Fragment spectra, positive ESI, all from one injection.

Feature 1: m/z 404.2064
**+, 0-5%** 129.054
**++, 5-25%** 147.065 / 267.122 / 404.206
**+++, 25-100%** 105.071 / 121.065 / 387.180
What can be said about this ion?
Likely formula C22H26O6 ([M+NH4]+, ion C22H30NO6+). Confidence 0.99. RT 0.5 min.
Structure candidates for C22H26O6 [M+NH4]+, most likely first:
- Cc1ccc(C2OC3COC(c4ccc(C)cc4)OC3C(C(O)CO)O2)cc1, p=47%
- Cc1cccc(C2OC3COC(c4cccc(C)c4)OC3C(C(O)CO)O2)c1, p=6%
- Cc1ccccc1C1OC2COC(c3ccccc3C)OC2C(C(O)CO)O1, p=5%
- Cc1ccc(C2OCC(C3OC(c4ccc(C)cc4)OC3C(O)CO)O2)cc1, p=4%
- none of these, p=38%
Annotated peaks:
- 404.206 precursor
- 387.180 C22H27O6+
- 267.122 C14H19O5+
- 147.065 C6H11O4+
- 129.054 C6H9O3+
- 121.065 C8H9O+
- 105.071 C8H9+

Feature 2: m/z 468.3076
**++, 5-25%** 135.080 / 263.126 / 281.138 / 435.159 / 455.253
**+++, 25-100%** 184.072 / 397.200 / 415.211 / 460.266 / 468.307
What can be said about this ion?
Level 3: LPC 14:0 | C22H46NO7P | [M+H]+. RT 1.1 min.
Annotated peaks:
- 468.307 precursor
- 184.072 C5H15NO4P+
- 135.080 C9H11O+

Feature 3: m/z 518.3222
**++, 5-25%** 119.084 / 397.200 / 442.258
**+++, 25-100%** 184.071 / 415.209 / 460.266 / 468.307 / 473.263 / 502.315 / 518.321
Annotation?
Lipid: LPC 18:3 (C26H48NO7P, [M+H]+). RT 1.1 min.
Annotated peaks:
- 518.321 precursor
- 473.263 C24H42O7P+
- 468.307 C22H47NO7P+
- 415.209 C20H34NO6P+•

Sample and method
Organism: Homo sapiens
Study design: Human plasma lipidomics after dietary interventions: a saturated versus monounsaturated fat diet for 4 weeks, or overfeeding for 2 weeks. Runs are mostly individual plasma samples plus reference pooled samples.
Run details: material: plasma
Project: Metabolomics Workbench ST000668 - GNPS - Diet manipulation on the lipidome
Keywords: Metabolomics Workbench, ST000668, MS analysis
